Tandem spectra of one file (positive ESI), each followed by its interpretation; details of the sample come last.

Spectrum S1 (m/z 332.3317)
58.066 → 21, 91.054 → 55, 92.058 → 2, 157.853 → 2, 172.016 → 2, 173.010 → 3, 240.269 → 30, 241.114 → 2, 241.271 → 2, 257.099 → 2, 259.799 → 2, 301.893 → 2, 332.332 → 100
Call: [M]+ of C23H42N: Benzyl-dimethyl-tetradecylammonium, CCCCCCCCCCCCCC[N+](C)(C)Cc1ccccc1, or an isomer much like it. Class: Benzene and substituted derivatives. RT 410 s.
Peaks:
- m/z 332.332 C23H42N+ precursor
- m/z 240.269 C16H34N+
- m/z 91.054 C7H7+
- m/z 58.066 C3H8N+
Candidates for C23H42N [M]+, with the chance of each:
- Benzyl-dimethyl-tetradecylammonium, CCCCCCCCCCCCCC[N+](C)(C)Cc1ccccc1 96%
- other 4%

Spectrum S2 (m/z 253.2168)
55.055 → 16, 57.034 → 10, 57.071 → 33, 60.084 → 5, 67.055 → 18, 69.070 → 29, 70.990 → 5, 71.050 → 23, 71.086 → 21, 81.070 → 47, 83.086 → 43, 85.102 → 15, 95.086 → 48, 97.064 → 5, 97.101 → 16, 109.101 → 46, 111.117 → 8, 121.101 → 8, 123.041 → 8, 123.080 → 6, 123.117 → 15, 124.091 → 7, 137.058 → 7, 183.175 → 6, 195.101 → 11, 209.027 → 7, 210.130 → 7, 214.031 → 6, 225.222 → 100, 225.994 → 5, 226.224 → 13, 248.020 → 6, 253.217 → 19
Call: The ion is C16H29O2+. Class: Fatty Acyls. RT 419 s.
Peaks:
- m/z 253.217 C16H29O2+ precursor
- m/z 225.222 C15H29O+
- m/z 183.175 C12H23O+
- m/z 123.117 C9H15+
- m/z 123.080 C8H11O+
- m/z 121.101 C9H13+
- m/z 111.117 C8H15+
- m/z 109.101 C8H13+
- m/z 97.101 C7H13+
- m/z 97.064 C6H9O+
- m/z 95.086 C7H11+
- m/z 85.102 C6H13+
- m/z 83.086 C6H11+
- m/z 81.070 C6H9+
- m/z 71.086 C5H11+
- m/z 71.050 C4H7O+
- m/z 69.070 C5H9+
- m/z 67.055 C5H7+
- m/z 57.071 C4H9+
- m/z 57.034 C3H5O+
- m/z 55.055 C4H7+

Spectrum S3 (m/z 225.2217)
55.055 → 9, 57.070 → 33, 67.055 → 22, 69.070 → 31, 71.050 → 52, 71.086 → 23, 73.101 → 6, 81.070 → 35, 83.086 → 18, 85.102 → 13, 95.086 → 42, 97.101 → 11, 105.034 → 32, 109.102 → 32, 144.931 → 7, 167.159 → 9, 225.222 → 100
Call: The ion is C15H29O+. May be an in-source fragment of S2. RT 418 s.
Peaks:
- m/z 225.222 C15H29O+ precursor
- m/z 109.102 C8H13+
- m/z 97.101 C7H13+
- m/z 95.086 C7H11+
- m/z 85.102 C6H13+
- m/z 83.086 C6H11+
- m/z 81.070 C6H9+
- m/z 73.101 C5H13+
- m/z 71.086 C5H11+
- m/z 71.050 C4H7O+
- m/z 69.070 C5H9+
- m/z 67.055 C5H7+
- m/z 57.070 C4H9+
- m/z 55.055 C4H7+

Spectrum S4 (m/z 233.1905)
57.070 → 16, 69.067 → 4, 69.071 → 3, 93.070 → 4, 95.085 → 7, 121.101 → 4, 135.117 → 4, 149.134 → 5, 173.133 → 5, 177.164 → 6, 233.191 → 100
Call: The ion is C16H25O+. RT 418 s.
Peaks:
- m/z 233.191 C16H25O+ precursor
- m/z 177.164 C13H21+
- m/z 173.133 C13H17+
- m/z 149.134 C11H17+
- m/z 135.117 C10H15+
- m/z 121.101 C9H13+
- m/z 95.085 C7H11+
- m/z 93.070 C7H9+
- m/z 69.071 C5H9+
- m/z 57.070 C4H9+

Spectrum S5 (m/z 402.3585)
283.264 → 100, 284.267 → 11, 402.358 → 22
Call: The ion is C23H48NO4+. RT 398 s.
Peaks:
- m/z 402.358 C23H48NO4+ precursor
- m/z 283.264 C18H35O2+

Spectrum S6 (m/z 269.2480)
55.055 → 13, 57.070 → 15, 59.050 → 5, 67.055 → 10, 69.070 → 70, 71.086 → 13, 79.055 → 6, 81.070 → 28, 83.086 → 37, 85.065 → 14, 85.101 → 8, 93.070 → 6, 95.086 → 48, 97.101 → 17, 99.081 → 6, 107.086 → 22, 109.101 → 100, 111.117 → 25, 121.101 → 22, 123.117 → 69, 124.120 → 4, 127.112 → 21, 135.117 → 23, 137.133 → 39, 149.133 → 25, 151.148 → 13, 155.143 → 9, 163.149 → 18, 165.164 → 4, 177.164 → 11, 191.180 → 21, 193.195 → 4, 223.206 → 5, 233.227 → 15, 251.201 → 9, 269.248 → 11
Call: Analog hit: FA 18:1 | [M+H]+ | delta -14.0157 | -CH2. 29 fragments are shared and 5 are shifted. That gives C17H32O2 ([M+H]+). Reads as one CH2 fewer (demethylated form or lower homolog). The scaffold is a hypothesis. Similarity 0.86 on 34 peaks. RT 398 s.
Peaks:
- m/z 269.248 C17H33O2+ precursor
- m/z 233.227 C17H29+
- m/z 191.180 C14H23+
- m/z 151.148 C11H19+
- m/z 137.133 C10H17+
- m/z 135.117 C10H15+
- m/z 127.112 C8H15O+
- m/z 123.117 C9H15+
- m/z 121.101 C9H13+
- m/z 111.117 C8H15+
- m/z 109.101 C8H13+
- m/z 107.086 C8H11+
- m/z 99.081 C6H11O+
- m/z 97.101 C7H13+
- m/z 95.086 C7H11+
- m/z 93.070 C7H9+
- m/z 85.101 C6H13+
- m/z 85.065 C5H9O+
- m/z 83.086 C6H11+
- m/z 81.070 C6H9+
- m/z 79.055 C6H7+
- m/z 71.086 C5H11+
- m/z 69.070 C5H9+
- m/z 67.055 C5H7+
- m/z 57.070 C4H9+
- m/z 55.055 C4H7+

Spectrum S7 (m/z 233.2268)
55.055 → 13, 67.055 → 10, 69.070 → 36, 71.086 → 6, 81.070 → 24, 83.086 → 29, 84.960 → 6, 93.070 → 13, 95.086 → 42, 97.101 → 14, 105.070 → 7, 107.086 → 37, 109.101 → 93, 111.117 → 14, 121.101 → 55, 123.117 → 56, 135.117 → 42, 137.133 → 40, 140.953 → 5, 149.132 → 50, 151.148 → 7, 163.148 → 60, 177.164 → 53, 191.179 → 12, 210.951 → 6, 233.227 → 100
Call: The ion is C17H29+. RT 399 s.
Peaks:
- m/z 233.227 C17H29+ precursor
- m/z 191.179 C14H23+
- m/z 177.164 C13H21+
- m/z 163.148 C12H19+
- m/z 151.148 C11H19+
- m/z 149.132 C11H17+
- m/z 137.133 C10H17+
- m/z 135.117 C10H15+
- m/z 123.117 C9H15+
- m/z 121.101 C9H13+
- m/z 111.117 C8H15+
- m/z 109.101 C8H13+
- m/z 107.086 C8H11+
- m/z 105.070 C8H9+
- m/z 97.101 C7H13+
- m/z 95.086 C7H11+
- m/z 93.070 C7H9+
- m/z 83.086 C6H11+
- m/z 81.070 C6H9+
- m/z 71.086 C5H11+
- m/z 69.070 C5H9+
- m/z 67.055 C5H7+
- m/z 55.055 C4H7+

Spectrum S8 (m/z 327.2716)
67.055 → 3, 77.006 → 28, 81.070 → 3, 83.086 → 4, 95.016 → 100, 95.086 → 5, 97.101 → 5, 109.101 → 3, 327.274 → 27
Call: Not annotated. RT 399 s.

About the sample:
Acquired on: Q Exactive
Study design: Extracts of Pseudomonas psychrophila isolates from cheese were profiled by untargeted LC-MS/MS. Some cultures were grown with added iron (3 mM Fe), alongside blanks and standard mixes.
Run type: blank
Method: C18 RP, positive, Q Exactive
Title: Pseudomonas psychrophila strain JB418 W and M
